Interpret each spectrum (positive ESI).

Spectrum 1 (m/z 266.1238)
157.050	100	C7H9O4+
130.050	54
185.045	44	C8H9O5+
139.003	29
157.014	29
84.045	12
203.091	12	C9H15O5+
203.055	11	C8H11O6+
133.050	9	C5H9O4+
91.054	9	C7H7+
136.076	8
129.018	6	C5H5O4+
129.066	6
175.060	5	C7H11O5+
147.077	5
131.054	4
105.018	4
249.096	3
158.053	3
111.008	3
83.061	2
213.112	2
Result: Composition C10H20NO7+; not identified further. Class: Carboxylic acids and derivatives. Confidence 1.00. Elutes at 136 s.

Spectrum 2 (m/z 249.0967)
157.050	100	C7H9O4+
139.003	58
157.014	45
185.045	36	C8H9O5+
133.050	20	C5H9O4+
129.018	12	C5H5O4+
111.008	8	C5H3O3+
105.018	8	C3H5O4+
115.039	4
68.997	3
158.053	2
203.055	2
203.091	2
Result: Likely formula C10H16O7 ([M+H]+, ion C10H17O7+). Class: Carboxylic acids and derivatives. Confidence 1.00. Elutes at 135 s.
Possible structures for C10H16O7 [M+H]+ (probability): 5-ethoxy-3-ethoxycarbonyl-3-hydroxy-5-oxopentanoic acid, CCOC(=O)CC(O)(CC(=O)O)C(=O)OCC 30%; CCOC(=O)CC(O)(CC(=O)OCC)C(=O)O 29%; 2-ethoxy-2-(2-ethoxy-2-oxoethyl)butanedioic acid, CCOC(=O)CC(CC(=O)O)(OCC)C(=O)O 5%; something else 36%

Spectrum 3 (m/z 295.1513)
295.152	100	C14H24NaO5+ (precursor)
85.029	28	C4H5O2+
277.142	16	C14H22NaO4+
259.133	13
215.050	8
231.138	7
241.123	7
213.127	6
121.065	6	C8H9O+
81.070	5	C6H9+
105.070	5	C8H9+
93.070	5	C7H9+
217.123	4	C14H17O2+
250.018	4
199.112	4	C14H15O+
91.054	4	C7H7+
119.086	4	C9H11+
79.055	4	C6H7+
135.081	4	C9H11O+
95.086	4	C7H11+
67.055	3	C5H7+
109.101	3	C8H13+
149.097	3	C10H13O+
161.096	3	C11H13O+
147.081	3	C10H11O+
171.118	3	C13H15+
85.065	3	C5H9O+
133.101	3	C10H13+
Result: Composition C14H24NaO5+; not identified further. Another ion of the same compound would help confirm this. Confidence 0.93. Elutes at 147 s.

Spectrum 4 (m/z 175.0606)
133.050	100	C5H9O4+
130.065	77
129.018	58	C5H5O4+
157.050	49	C7H9O4+
83.086	48
105.018	38	C3H5O4+
111.081	19
68.998	16	C3HO2+
69.070	15	C5H9+
115.039	12	C5H7O3+
55.055	10	C4H7+
87.008	9	C3H3O3+
134.061	8
76.040	8
146.060	7
119.086	7
86.097	7
71.086	6
157.086	5
81.070	5
133.101	5
105.070	5
100.076	4
129.091	4
56.965	4
131.086	4
129.070	4
117.070	4
Result: Likely formula C7H10O5 ([M+H]+, ion C7H11O5+). Confidence 0.95. Elutes at 141 s.

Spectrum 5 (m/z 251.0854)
234.059	100	C12H12NO2S+
177.055	70
216.048	34	C12H10NOS+
145.029	28	C9H5O2+
219.035	27	C11H9NO2S+•
192.048	19	C10H10NOS+
88.039	11	C3H6NO2+
130.050	10
233.118	10
169.052	10
157.076	9	C10H9N2+
143.073	8
187.112	7
191.107	7	C12H15O2+
174.038	7	C10H8NS+
235.062	7
215.107	7
158.084	6
201.024	6
169.101	5
209.117	5
205.122	5
89.042	5
105.034	4	C7H5O+
187.063	4
145.101	4	C11H13+
130.065	4	C9H8N+
223.133	4
Result: Likely formula C12H14N2O2S ([M+H]+, ion C12H15N2O2S+). Confidence 0.94. Elutes at 119 s.
Possible structures for C12H14N2O2S [M+H]+ (probability): CSc1[nH]c2ccccc2c1CC(N)C(=O)O (in silico) 18%; something else 82%

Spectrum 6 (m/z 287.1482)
205.123	100	C13H17O2+
233.117	99	C14H17O3+
187.112	92	C13H15O+
251.128	91	C14H19O4+
93.070	69	C7H9+
169.101	48	C13H13+
125.060	43	C7H9O2+
223.133	40	C13H19O3+
191.107	35	C12H15O2+
215.107	32	C14H15O2+
97.065	31	C6H9O+
130.065	31
139.075	27	C8H11O2+
167.070	27	C9H11O3+
159.117	25	C12H15+
209.117	24	C12H17O3+
199.028	23
81.070	20	C6H9+
87.044	20	C4H7O2+
145.101	20	C11H13+
121.065	19	C8H9O+
158.060	18
130.050	17
141.091	17	C8H13O2+
149.060	16	C9H9O2+
131.086	16	C10H11+
95.086	15	C7H11+
113.060	15	C6H9O2+
Result: C14H23O6+ fits the precursor and fragments; [M+H]+ of C14H22O6. Structure not assigned. Elutes at 117 s.

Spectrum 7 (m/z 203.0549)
139.003	100
157.013	52	C6H5O5+
157.050	48	C7H9O4+
133.050	43	C5H9O4+
111.008	29	C5H3O3+
129.018	25	C5H5O4+
105.018	16	C3H5O4+
68.997	11	C3HO2+
100.076	5
115.039	4	C5H7O3+
185.045	4
107.086	4
121.101	4
149.096	3
139.112	3
87.008	2
140.006	2
86.097	2
81.070	2
Result: Composition C8H11O6+; not identified further. Confidence 1.00. Elutes at 135 s.

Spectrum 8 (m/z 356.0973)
180.066	100	C9H10NO3+
162.055	13	C9H8NO2+
141.018	12	C6H5O4+
85.029	10	C4H5O2+
113.023	5	C5H5O3+
131.034	4	C5H7O4+
134.060	4
73.029	4
152.071	4
181.069	3
356.098	3	C15H18NO9+ (precursor)
159.029	3
95.013	2
Result: Composition C15H18NO9+; not identified further. Class: Organooxygen compounds. Confidence 1.00. Elutes at 118 s.

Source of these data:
Species: Homo sapiens
Acquired on: Q Exactive
Extract: methanol
Clinical group: healthy
Method: C18 positive ESI, Q Exactive
Material: urine
Title: Amerindians UrbanizationGradient
Tags: feces, urine, skin, urban
